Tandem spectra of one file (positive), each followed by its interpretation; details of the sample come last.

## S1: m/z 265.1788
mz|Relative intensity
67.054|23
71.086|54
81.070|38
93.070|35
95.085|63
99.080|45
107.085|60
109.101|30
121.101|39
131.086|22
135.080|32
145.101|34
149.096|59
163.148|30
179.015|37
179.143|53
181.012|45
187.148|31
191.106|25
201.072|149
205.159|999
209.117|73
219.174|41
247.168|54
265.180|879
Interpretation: Composition C16H25O3+; not identified further. Elutes at 417 s.
Peak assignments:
- 71.086 C5H11+ (C11H14O3 lost)
- 95.085 C7H11+ (C9H14O3 lost)
- 99.080 C6H11O+ (C10H14O2 lost)
- 107.085 C8H11+ (C8H14O3 lost)
- 149.096 C10H13O+ (C6H12O2 lost)
- 179.143 C12H19O+ (C4H6O2 lost)
- 205.159 C14H21O+ (C2H4O2 lost)
- 209.117 C12H17O3+ (C4H8 lost)
- 219.174 C15H23O+ (CH2O2 lost)
- 247.168 C16H23O2+ (H2O lost)
- 265.180 C16H25O3+ precursor

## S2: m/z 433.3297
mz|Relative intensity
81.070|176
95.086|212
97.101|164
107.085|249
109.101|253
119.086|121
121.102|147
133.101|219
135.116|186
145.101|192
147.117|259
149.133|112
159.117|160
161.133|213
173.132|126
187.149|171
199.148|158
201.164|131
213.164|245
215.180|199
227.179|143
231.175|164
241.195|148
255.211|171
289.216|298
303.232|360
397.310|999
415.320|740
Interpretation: Composition C27H45O4+; not identified further. Likely class: Steroids and steroid derivatives. Elutes at 418 s.
Peak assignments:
- 81.070 C6H9+
- 95.086 C7H11+
- 97.101 C7H13+
- 107.085 C8H11+
- 109.101 C8H13+
- 119.086 C9H11+
- 121.102 C9H13+
- 133.101 C10H13+
- 135.116 C10H15+
- 145.101 C11H13+
- 147.117 C11H15+
- 149.133 C11H17+
- 159.117 C12H15+
- 161.133 C12H17+
- 173.132 C13H17+
- 187.149 C14H19+
- 199.148 C15H19+
- 201.164 C15H21+
- 213.164 C16H21+
- 215.180 C16H23+
- 227.179 C17H23+
- 231.175 C16H23O+
- 241.195 C18H25+ (C9H20O4 lost)
- 255.211 C19H27+ (C8H18O4 lost)
- 289.216 C19H29O2+ (C8H16O2 lost)
- 303.232 C20H31O2+ (C7H14O2 lost)
- 397.310 C27H41O2+ (2 H2O lost)
- 415.320 C27H43O3+ (H2O lost)

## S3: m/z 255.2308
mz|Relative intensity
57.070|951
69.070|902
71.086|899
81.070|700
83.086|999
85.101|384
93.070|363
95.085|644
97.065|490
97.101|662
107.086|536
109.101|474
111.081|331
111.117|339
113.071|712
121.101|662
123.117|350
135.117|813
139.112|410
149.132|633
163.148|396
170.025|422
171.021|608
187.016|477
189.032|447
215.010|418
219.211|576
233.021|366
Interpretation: Composition C16H31O2+; not identified further. Likely class: Fatty Acyls. Elutes at 420 s.
Peak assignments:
- 57.070 C4H9+ (C12H22O2 lost)
- 69.070 C5H9+ (C11H22O2 lost)
- 71.086 C5H11+ (C11H20O2 lost)
- 81.070 C6H9+ (C10H22O2 lost)
- 83.086 C6H11+ (C10H20O2 lost)
- 85.101 C6H13+ (C10H18O2 lost)
- 93.070 C7H9+ (C9H22O2 lost)
- 95.085 C7H11+ (C9H20O2 lost)
- 97.065 C6H9O+ (C10H22O lost)
- 97.101 C7H13+ (C9H18O2 lost)
- 107.086 C8H11+ (C8H20O2 lost)
- 109.101 C8H13+ (C8H18O2 lost)
- 111.081 C7H11O+ (C9H20O lost)
- 111.117 C8H15+ (C8H16O2 lost)
- 121.101 C9H13+ (C7H18O2 lost)
- 123.117 C9H15+ (C7H16O2 lost)
- 135.117 C10H15+ (C6H16O2 lost)
- 139.112 C9H15O+ (C7H16O lost)
- 219.211 C16H27+ (2 H2O lost)

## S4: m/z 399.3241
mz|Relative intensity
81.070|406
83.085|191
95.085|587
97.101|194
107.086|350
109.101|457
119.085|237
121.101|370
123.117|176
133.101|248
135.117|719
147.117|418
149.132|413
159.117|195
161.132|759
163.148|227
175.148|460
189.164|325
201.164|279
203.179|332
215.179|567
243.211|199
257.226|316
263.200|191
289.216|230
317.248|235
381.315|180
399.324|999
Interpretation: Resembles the [M+H-2H2O]+ spectrum of ChenoDeoxyCholic acid (CC(CCC(=O)O)C1CCC2C3C(O)CC4CC(O)CCC4(C)C3CCC12C, m/z 357.2788); the precursor differs by +C3H6. That gives C27H43O2+. Elutes at 420 s.
Peak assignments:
- 81.070 C6H9+
- 83.085 C6H11+
- 95.085 C7H11+
- 97.101 C7H13+
- 107.086 C8H11+
- 109.101 C8H13+
- 119.085 C9H11+
- 121.101 C9H13+
- 123.117 C9H15+
- 133.101 C10H13+
- 135.117 C10H15+
- 147.117 C11H15+
- 149.132 C11H17+
- 159.117 C12H15+
- 161.132 C12H17+
- 163.148 C12H19+
- 175.148 C13H19+
- 189.164 C14H21+
- 201.164 C15H21+ (C12H22O2 lost)
- 203.179 C15H23+ (C12H20O2 lost)
- 215.179 C16H23+ (C11H20O2 lost)
- 243.211 C18H27+ (C9H16O2 lost)
- 257.226 C19H29+ (C8H14O2 lost)
- 263.200 C17H27O2+ (C10H16 lost)
- 289.216 C19H29O2+ (C8H14 lost)
- 317.248 C21H33O2+ (C6H10 lost)
- 381.315 C27H41O+ (H2O lost)
- 399.324 C27H43O2+ precursor

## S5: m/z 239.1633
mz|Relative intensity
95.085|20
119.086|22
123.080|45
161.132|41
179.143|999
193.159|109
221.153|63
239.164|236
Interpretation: Composition C14H23O3+; not identified further. Elutes at 421 s.
Peak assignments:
- 123.080 C8H11O+ (C6H12O2 lost)
- 161.132 C12H17+ (C2H6O3 lost)
- 179.143 C12H19O+ (C2H4O2 lost)
- 193.159 C13H21O+ (CH2O2 lost)
- 221.153 C14H21O2+ (H2O lost)
- 239.164 C14H23O3+ precursor

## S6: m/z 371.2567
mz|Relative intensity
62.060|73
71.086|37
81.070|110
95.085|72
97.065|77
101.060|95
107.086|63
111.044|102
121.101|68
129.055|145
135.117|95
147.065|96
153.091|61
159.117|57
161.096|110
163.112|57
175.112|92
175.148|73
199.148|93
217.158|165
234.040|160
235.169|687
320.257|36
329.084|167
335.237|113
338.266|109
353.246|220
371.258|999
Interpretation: Composition C24H35O3+; not identified further. Likely class: Steroids and steroid derivatives. Elutes at 421 s.
Peak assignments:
- 71.086 C5H11+
- 81.070 C6H9+
- 95.085 C7H11+
- 97.065 C6H9O+
- 101.060 C5H9O2+
- 107.086 C8H11+
- 111.044 C6H7O2+
- 121.101 C9H13+
- 129.055 C6H9O3+
- 135.117 C10H15+
- 153.091 C9H13O2+
- 159.117 C12H15+
- 161.096 C11H13O+
- 163.112 C11H15O+
- 175.112 C12H15O+ (C12H20O2 lost)
- 175.148 C13H19+ (C11H16O3 lost)
- 199.148 C15H19+ (C9H16O3 lost)
- 217.158 C15H21O+ (C9H14O2 lost)
- 235.169 C15H23O2+ (C9H12O lost)
- 335.237 C24H31O+ (2 H2O lost)
- 353.246 C24H33O2+ (H2O lost)
- 371.258 C24H35O3+ precursor

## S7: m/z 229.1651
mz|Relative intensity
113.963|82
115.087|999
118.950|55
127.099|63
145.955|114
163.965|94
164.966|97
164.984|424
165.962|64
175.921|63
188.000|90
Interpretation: Composition C10H21N4O2+; not identified further. Elutes at 421 s.
Peak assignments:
- 115.087 C5H11N2O+ (C5H10N2O lost)

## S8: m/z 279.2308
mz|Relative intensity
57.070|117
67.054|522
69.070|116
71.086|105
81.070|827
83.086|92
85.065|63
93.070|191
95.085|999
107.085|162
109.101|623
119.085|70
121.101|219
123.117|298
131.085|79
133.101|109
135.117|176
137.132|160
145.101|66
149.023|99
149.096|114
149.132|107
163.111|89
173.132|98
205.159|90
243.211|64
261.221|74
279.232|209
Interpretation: Composition C18H31O2+; not identified further. Likely class: Fatty Acyls. Elutes at 421 s.
Peak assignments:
- 57.070 C4H9+
- 67.054 C5H7+
- 69.070 C5H9+
- 71.086 C5H11+
- 81.070 C6H9+ (C12H22O2 lost)
- 83.086 C6H11+ (C12H20O2 lost)
- 85.065 C5H9O+ (C13H22O lost)
- 93.070 C7H9+ (C11H22O2 lost)
- 95.085 C7H11+ (C11H20O2 lost)
- 107.085 C8H11+ (C10H20O2 lost)
- 109.101 C8H13+ (C10H18O2 lost)
- 119.085 C9H11+ (C9H20O2 lost)
- 121.101 C9H13+ (C9H18O2 lost)
- 123.117 C9H15+ (C9H16O2 lost)
- 131.085 C10H11+ (C8H20O2 lost)
- 133.101 C10H13+ (C8H18O2 lost)
- 135.117 C10H15+ (C8H16O2 lost)
- 137.132 C10H17+ (C8H14O2 lost)
- 145.101 C11H13+ (C7H18O2 lost)
- 149.096 C10H13O+ (C8H18O lost)
- 149.132 C11H17+ (C7H14O2 lost)
- 163.111 C11H15O+ (C7H16O lost)
- 205.159 C14H21O+ (C4H10O lost)
- 243.211 C18H27+ (2 H2O lost)
- 261.221 C18H29O+ (H2O lost)
- 279.232 C18H31O2+ precursor

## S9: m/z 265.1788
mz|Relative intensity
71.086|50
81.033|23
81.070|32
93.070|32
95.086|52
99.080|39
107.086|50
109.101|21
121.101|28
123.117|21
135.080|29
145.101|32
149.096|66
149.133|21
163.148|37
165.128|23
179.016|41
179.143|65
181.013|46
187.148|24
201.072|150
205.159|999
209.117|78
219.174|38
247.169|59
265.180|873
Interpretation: Composition C16H25O3+; not identified further. Elutes at 423 s.
Peak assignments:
- 71.086 C5H11+ (C11H14O3 lost)
- 95.086 C7H11+ (C9H14O3 lost)
- 107.086 C8H11+ (C8H14O3 lost)
- 149.096 C10H13O+ (C6H12O2 lost)
- 179.143 C12H19O+ (C4H6O2 lost)
- 205.159 C14H21O+ (C2H4O2 lost)
- 209.117 C12H17O3+ (C4H8 lost)
- 247.169 C16H23O2+ (H2O lost)
- 265.180 C16H25O3+ precursor

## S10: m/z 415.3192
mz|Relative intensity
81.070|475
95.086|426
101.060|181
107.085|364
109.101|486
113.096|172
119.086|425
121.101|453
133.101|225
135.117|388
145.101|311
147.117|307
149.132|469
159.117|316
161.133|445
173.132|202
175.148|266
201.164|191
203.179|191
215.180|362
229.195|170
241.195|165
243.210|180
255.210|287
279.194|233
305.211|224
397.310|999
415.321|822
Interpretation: Composition C27H43O3+; not identified further. Likely class: Steroids and steroid derivatives. Elutes at 425 s.
Peak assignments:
- 81.070 C6H9+
- 95.086 C7H11+
- 101.060 C5H9O2+
- 107.085 C8H11+
- 109.101 C8H13+
- 113.096 C7H13O+
- 119.086 C9H11+
- 121.101 C9H13+
- 133.101 C10H13+
- 135.117 C10H15+
- 145.101 C11H13+
- 147.117 C11H15+
- 149.132 C11H17+
- 159.117 C12H15+
- 161.133 C12H17+
- 173.132 C13H17+
- 175.148 C13H19+
- 201.164 C15H21+
- 203.179 C15H23+
- 215.180 C16H23+
- 229.195 C17H25+ (C10H18O3 lost)
- 241.195 C18H25+ (C9H18O3 lost)
- 243.210 C18H27+ (C9H16O3 lost)
- 255.210 C19H27+ (C8H16O3 lost)
- 279.194 C17H27O3+ (C10H16 lost)
- 305.211 C19H29O3+ (C8H14 lost)
- 397.310 C27H41O2+ (H2O lost)
- 415.321 C27H43O3+ precursor

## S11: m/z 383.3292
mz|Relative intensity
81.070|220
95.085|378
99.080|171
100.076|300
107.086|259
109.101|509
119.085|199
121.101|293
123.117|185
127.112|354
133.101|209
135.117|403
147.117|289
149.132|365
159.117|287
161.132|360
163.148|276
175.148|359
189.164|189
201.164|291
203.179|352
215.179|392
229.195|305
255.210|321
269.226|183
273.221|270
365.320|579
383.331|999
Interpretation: Composition C27H43O+; not identified further. Elutes at 425 s.
Structure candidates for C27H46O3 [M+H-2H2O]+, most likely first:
- Dihydroxycholesterol, CC(CCCC(C)C1CCC2C3CC=C4CC(O)CCC4(C)C3CCC12C)C(O)O: 0.06
- CC(CCCC(C)C1CCC2C3CC=C4CC(O)CCC4(C)C3CCC12C)COO: 0.04
- other: 0.90
Peak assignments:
- 81.070 C6H9+
- 95.085 C7H11+
- 99.080 C6H11O+
- 107.086 C8H11+
- 109.101 C8H13+
- 119.085 C9H11+
- 121.101 C9H13+
- 123.117 C9H15+
- 127.112 C8H15O+
- 133.101 C10H13+
- 135.117 C10H15+
- 147.117 C11H15+
- 149.132 C11H17+
- 159.117 C12H15+
- 161.132 C12H17+
- 163.148 C12H19+
- 175.148 C13H19+
- 189.164 C14H21+ (C13H22O lost)
- 201.164 C15H21+ (C12H22O lost)
- 203.179 C15H23+ (C12H20O lost)
- 215.179 C16H23+ (C11H20O lost)
- 229.195 C17H25+ (C10H18O lost)
- 255.210 C19H27+ (C8H16O lost)
- 269.226 C20H29+ (C7H14O lost)
- 273.221 C19H29O+ (C8H14 lost)
- 365.320 C27H41+ (H2O lost)
- 383.331 C27H43O+ precursor

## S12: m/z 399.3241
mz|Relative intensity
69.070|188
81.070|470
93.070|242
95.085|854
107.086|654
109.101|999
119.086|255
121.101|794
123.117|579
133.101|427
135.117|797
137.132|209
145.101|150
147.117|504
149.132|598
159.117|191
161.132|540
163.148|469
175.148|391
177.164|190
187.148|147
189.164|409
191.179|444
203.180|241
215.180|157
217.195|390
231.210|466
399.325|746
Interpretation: Composition C27H43O2+; not identified further. Likely class: Steroids and steroid derivatives. Elutes at 426 s.
Peak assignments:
- 69.070 C5H9+
- 81.070 C6H9+
- 93.070 C7H9+
- 95.085 C7H11+
- 107.086 C8H11+
- 109.101 C8H13+
- 119.086 C9H11+
- 121.101 C9H13+
- 123.117 C9H15+
- 133.101 C10H13+
- 135.117 C10H15+
- 137.132 C10H17+
- 145.101 C11H13+
- 147.117 C11H15+
- 149.132 C11H17+
- 159.117 C12H15+
- 161.132 C12H17+
- 163.148 C12H19+
- 175.148 C13H19+
- 177.164 C13H21+
- 187.148 C14H19+
- 189.164 C14H21+
- 191.179 C14H23+
- 203.180 C15H23+ (C12H20O2 lost)
- 215.180 C16H23+ (C11H20O2 lost)
- 217.195 C16H25+ (C11H18O2 lost)
- 231.210 C17H27+ (C10H16O2 lost)
- 399.325 C27H43O2+ precursor

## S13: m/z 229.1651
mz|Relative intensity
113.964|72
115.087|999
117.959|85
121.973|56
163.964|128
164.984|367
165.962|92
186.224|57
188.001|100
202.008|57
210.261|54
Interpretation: Composition C10H21N4O2+; not identified further. Elutes at 426 s.
Peak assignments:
- 115.087 C5H11N2O+ (C5H10N2O lost)

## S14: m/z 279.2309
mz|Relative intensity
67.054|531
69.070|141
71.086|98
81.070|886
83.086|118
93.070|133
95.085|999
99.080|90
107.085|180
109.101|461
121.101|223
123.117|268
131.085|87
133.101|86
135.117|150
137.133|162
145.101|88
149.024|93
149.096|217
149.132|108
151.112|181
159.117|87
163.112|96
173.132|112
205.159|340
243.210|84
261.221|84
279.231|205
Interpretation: Composition C18H31O2+; not identified further. Likely class: Fatty Acyls. Elutes at 427 s.
Peak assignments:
- 67.054 C5H7+
- 69.070 C5H9+
- 71.086 C5H11+
- 81.070 C6H9+ (C12H22O2 lost)
- 83.086 C6H11+ (C12H20O2 lost)
- 93.070 C7H9+ (C11H22O2 lost)
- 95.085 C7H11+ (C11H20O2 lost)
- 99.080 C6H11O+ (C12H20O lost)
- 107.085 C8H11+ (C10H20O2 lost)
- 109.101 C8H13+ (C10H18O2 lost)
- 121.101 C9H13+ (C9H18O2 lost)
- 123.117 C9H15+ (C9H16O2 lost)
- 131.085 C10H11+ (C8H20O2 lost)
- 133.101 C10H13+ (C8H18O2 lost)
- 135.117 C10H15+ (C8H16O2 lost)
- 137.133 C10H17+ (C8H14O2 lost)
- 145.101 C11H13+ (C7H18O2 lost)
- 149.096 C10H13O+ (C8H18O lost)
- 149.132 C11H17+ (C7H14O2 lost)
- 151.112 C10H15O+ (C8H16O lost)
- 163.112 C11H15O+ (C7H16O lost)
- 205.159 C14H21O+ (C4H10O lost)
- 243.210 C18H27+ (2 H2O lost)
- 261.221 C18H29O+ (H2O lost)
- 279.231 C18H31O2+ precursor

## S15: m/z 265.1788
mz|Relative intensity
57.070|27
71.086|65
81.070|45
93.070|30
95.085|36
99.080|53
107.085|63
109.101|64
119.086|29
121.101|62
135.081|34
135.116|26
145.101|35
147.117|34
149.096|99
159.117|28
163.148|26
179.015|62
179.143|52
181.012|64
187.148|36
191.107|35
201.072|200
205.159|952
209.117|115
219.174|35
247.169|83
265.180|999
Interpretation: Composition C16H25O3+; not identified further. Elutes at 428 s.
Peak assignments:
- 71.086 C5H11+ (C11H14O3 lost)
- 81.070 C6H9+ (C10H16O3 lost)
- 99.080 C6H11O+ (C10H14O2 lost)
- 107.085 C8H11+ (C8H14O3 lost)
- 109.101 C8H13+ (C8H12O3 lost)
- 121.101 C9H13+ (C7H12O3 lost)
- 149.096 C10H13O+ (C6H12O2 lost)
- 179.143 C12H19O+ (C4H6O2 lost)
- 205.159 C14H21O+ (C2H4O2 lost)
- 209.117 C12H17O3+ (C4H8 lost)
- 247.169 C16H23O2+ (H2O lost)
- 265.180 C16H25O3+ precursor

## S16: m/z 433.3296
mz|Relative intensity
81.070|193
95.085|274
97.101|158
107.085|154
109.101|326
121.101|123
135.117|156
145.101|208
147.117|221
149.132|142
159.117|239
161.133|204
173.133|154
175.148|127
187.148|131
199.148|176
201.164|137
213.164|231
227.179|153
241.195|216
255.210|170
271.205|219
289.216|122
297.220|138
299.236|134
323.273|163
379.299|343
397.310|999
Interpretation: Composition C27H45O4+; not identified further. Likely class: Steroids and steroid derivatives. Elutes at 431 s.
Peak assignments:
- 81.070 C6H9+
- 95.085 C7H11+
- 97.101 C7H13+
- 107.085 C8H11+
- 109.101 C8H13+
- 121.101 C9H13+
- 135.117 C10H15+
- 145.101 C11H13+
- 147.117 C11H15+
- 149.132 C11H17+
- 159.117 C12H15+
- 161.133 C12H17+
- 173.133 C13H17+
- 175.148 C13H19+
- 187.148 C14H19+
- 199.148 C15H19+
- 201.164 C15H21+
- 213.164 C16H21+
- 227.179 C17H23+
- 241.195 C18H25+ (C9H20O4 lost)
- 255.210 C19H27+ (C8H18O4 lost)
- 271.205 C19H27O+ (C8H18O3 lost)
- 289.216 C19H29O2+ (C8H16O2 lost)
- 299.236 C21H31O+ (C6H14O3 lost)
- 323.273 C24H35+ (C3H10O4 lost)
- 379.299 C27H39O+ (3 H2O lost)
- 397.310 C27H41O2+ (2 H2O lost)

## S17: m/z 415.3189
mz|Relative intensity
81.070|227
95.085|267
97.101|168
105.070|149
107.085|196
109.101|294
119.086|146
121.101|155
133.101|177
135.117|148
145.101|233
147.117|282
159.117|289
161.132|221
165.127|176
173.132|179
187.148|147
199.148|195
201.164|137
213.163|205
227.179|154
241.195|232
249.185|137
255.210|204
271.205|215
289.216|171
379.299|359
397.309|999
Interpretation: Composition C27H43O3+; not identified further. Likely class: Steroids and steroid derivatives. Elutes at 431 s.
Peak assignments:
- 81.070 C6H9+
- 95.085 C7H11+
- 97.101 C7H13+
- 105.070 C8H9+
- 107.085 C8H11+
- 109.101 C8H13+
- 119.086 C9H11+
- 121.101 C9H13+
- 133.101 C10H13+
- 135.117 C10H15+
- 145.101 C11H13+
- 147.117 C11H15+
- 159.117 C12H15+
- 161.132 C12H17+
- 165.127 C11H17O+
- 173.132 C13H17+
- 187.148 C14H19+
- 199.148 C15H19+
- 201.164 C15H21+
- 213.163 C16H21+
- 227.179 C17H23+ (C10H20O3 lost)
- 241.195 C18H25+ (C9H18O3 lost)
- 249.185 C16H25O2+ (C11H18O lost)
- 255.210 C19H27+ (C8H16O3 lost)
- 271.205 C19H27O+ (C8H16O2 lost)
- 289.216 C19H29O2+ (C8H14O lost)
- 379.299 C27H39O+ (2 H2O lost)
- 397.309 C27H41O2+ (H2O lost)

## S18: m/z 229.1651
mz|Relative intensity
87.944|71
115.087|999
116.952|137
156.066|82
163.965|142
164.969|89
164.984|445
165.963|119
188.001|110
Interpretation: Composition C10H21N4O2+; not identified further. Elutes at 432 s.
Peak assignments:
- 115.087 C5H11N2O+ (C5H10N2O lost)

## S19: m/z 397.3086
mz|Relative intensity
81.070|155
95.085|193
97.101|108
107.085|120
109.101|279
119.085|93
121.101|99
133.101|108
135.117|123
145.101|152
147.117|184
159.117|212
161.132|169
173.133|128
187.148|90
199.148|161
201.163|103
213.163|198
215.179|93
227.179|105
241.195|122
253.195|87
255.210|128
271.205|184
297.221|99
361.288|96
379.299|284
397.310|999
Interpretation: Composition C27H41O2+; not identified further. Likely class: Steroids and steroid derivatives. May be an in-source fragment. Elutes at 432 s.
Peak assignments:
- 81.070 C6H9+
- 95.085 C7H11+
- 97.101 C7H13+
- 107.085 C8H11+
- 109.101 C8H13+
- 119.085 C9H11+
- 121.101 C9H13+
- 133.101 C10H13+
- 135.117 C10H15+
- 145.101 C11H13+
- 147.117 C11H15+
- 159.117 C12H15+
- 161.132 C12H17+
- 173.133 C13H17+
- 187.148 C14H19+
- 199.148 C15H19+ (C12H22O2 lost)
- 201.163 C15H21+ (C12H20O2 lost)
- 213.163 C16H21+ (C11H20O2 lost)
- 215.179 C16H23+ (C11H18O2 lost)
- 227.179 C17H23+ (C10H18O2 lost)
- 241.195 C18H25+ (C9H16O2 lost)
- 253.195 C19H25+ (C8H16O2 lost)
- 255.210 C19H27+ (C8H14O2 lost)
- 271.205 C19H27O+ (C8H14O lost)
- 297.221 C21H29O+ (C6H12O lost)
- 361.288 C27H37+ (2 H2O lost)
- 379.299 C27H39O+ (H2O lost)
- 397.310 C27H41O2+ precursor

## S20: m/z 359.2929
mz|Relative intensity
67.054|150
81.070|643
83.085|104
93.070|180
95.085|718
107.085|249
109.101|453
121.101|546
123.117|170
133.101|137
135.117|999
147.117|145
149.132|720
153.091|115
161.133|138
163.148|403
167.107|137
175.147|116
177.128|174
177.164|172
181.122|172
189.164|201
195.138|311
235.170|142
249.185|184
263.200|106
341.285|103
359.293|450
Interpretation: Putatively Lithocholic acid (C24H40O3, [M+H-H2O]+): OC1CCC2(C)C(CCC3C2CCC2(C)C(C(C)CCC(=O)O)CCC32)C1. Elutes at 432 s.
Peak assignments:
- 67.054 C5H7+
- 81.070 C6H9+
- 83.085 C6H11+
- 93.070 C7H9+
- 95.085 C7H11+
- 107.085 C8H11+
- 109.101 C8H13+
- 121.101 C9H13+
- 123.117 C9H15+
- 133.101 C10H13+
- 135.117 C10H15+
- 147.117 C11H15+
- 149.132 C11H17+
- 153.091 C9H13O2+
- 161.133 C12H17+ (C12H22O2 lost)
- 163.148 C12H19+ (C12H20O2 lost)
- 167.107 C10H15O2+ (C14H24 lost)
- 175.147 C13H19+ (C11H20O2 lost)
- 177.128 C12H17O+ (C12H22O lost)
- 177.164 C13H21+ (C11H18O2 lost)
- 181.122 C11H17O2+ (C13H22 lost)
- 189.164 C14H21+ (C10H18O2 lost)
- 195.138 C12H19O2+ (C12H20 lost)
- 235.170 C15H23O2+ (C9H16 lost)
- 249.185 C16H25O2+ (C8H14 lost)
- 263.200 C17H27O2+ (C7H12 lost)
- 341.285 C24H37O+ (H2O lost)
- 359.293 C24H39O2+ precursor

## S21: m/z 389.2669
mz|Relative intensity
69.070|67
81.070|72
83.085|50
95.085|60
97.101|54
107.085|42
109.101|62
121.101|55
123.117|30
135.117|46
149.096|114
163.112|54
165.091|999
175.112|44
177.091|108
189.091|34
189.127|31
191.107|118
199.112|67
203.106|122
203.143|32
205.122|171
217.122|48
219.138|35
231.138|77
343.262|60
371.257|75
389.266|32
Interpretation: Composition C24H37O4+; not identified further. Likely class: Prenol lipids. Elutes at 433 s.
Peak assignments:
- 69.070 C5H9+
- 81.070 C6H9+
- 83.085 C6H11+
- 95.085 C7H11+
- 97.101 C7H13+
- 107.085 C8H11+
- 109.101 C8H13+
- 121.101 C9H13+
- 135.117 C10H15+
- 149.096 C10H13O+
- 163.112 C11H15O+
- 165.091 C10H13O2+
- 175.112 C12H15O+
- 177.091 C11H13O2+
- 191.107 C12H15O2+ (C12H22O2 lost)
- 199.112 C14H15O+ (C10H22O3 lost)
- 203.106 C13H15O2+ (C11H22O2 lost)
- 205.122 C13H17O2+ (C11H20O2 lost)
- 217.122 C14H17O2+ (C10H20O2 lost)
- 231.138 C15H19O2+ (C9H18O2 lost)
- 343.262 C23H35O2+ (CH2O2 lost)
- 371.257 C24H35O3+ (H2O lost)
- 389.266 C24H37O4+ precursor

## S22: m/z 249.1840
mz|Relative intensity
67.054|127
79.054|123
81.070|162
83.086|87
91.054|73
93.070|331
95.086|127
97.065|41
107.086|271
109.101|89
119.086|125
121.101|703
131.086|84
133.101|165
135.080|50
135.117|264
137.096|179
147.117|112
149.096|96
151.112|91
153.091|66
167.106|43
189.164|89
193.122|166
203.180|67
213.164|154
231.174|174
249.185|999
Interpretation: Composition C16H25O2+; not identified further. May be an in-source fragment of S20. Elutes at 434 s.
Peak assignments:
- 67.054 C5H7+ (C11H18O2 lost)
- 79.054 C6H7+ (C10H18O2 lost)
- 81.070 C6H9+ (C10H16O2 lost)
- 83.086 C6H11+ (C10H14O2 lost)
- 91.054 C7H7+ (C9H18O2 lost)
- 93.070 C7H9+ (C9H16O2 lost)
- 95.086 C7H11+ (C9H14O2 lost)
- 97.065 C6H9O+ (C10H16O lost)
- 107.086 C8H11+ (C8H14O2 lost)
- 109.101 C8H13+ (C8H12O2 lost)
- 119.086 C9H11+ (C7H14O2 lost)
- 121.101 C9H13+ (C7H12O2 lost)
- 131.086 C10H11+ (C6H14O2 lost)
- 133.101 C10H13+ (C6H12O2 lost)
- 135.080 C9H11O+ (C7H14O lost)
- 135.117 C10H15+ (C6H10O2 lost)
- 137.096 C9H13O+ (C7H12O lost)
- 147.117 C11H15+ (C5H10O2 lost)
- 149.096 C10H13O+ (C6H12O lost)
- 151.112 C10H15O+ (C6H10O lost)
- 153.091 C9H13O2+ (C7H12 lost)
- 167.106 C10H15O2+ (C6H10 lost)
- 189.164 C14H21+ (C2H4O2 lost)
- 193.122 C12H17O2+ (C4H8 lost)
- 203.180 C15H23+ (CH2O2 lost)
- 213.164 C16H21+ (2 H2O lost)
- 231.174 C16H23O+ (H2O lost)
- 249.185 C16H25O2+ precursor

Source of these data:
Organism or sample type: Panthera tigris
Instrument: Q Exactive
Preparation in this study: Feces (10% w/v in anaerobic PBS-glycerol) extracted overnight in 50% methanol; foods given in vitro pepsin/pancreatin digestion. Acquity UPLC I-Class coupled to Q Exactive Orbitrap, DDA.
Method: LC-MS/MS, Q Exactive, DDA
Extract: 50% methanol
Material: feces
Data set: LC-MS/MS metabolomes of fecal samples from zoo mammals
Tags: Feces
MassIVE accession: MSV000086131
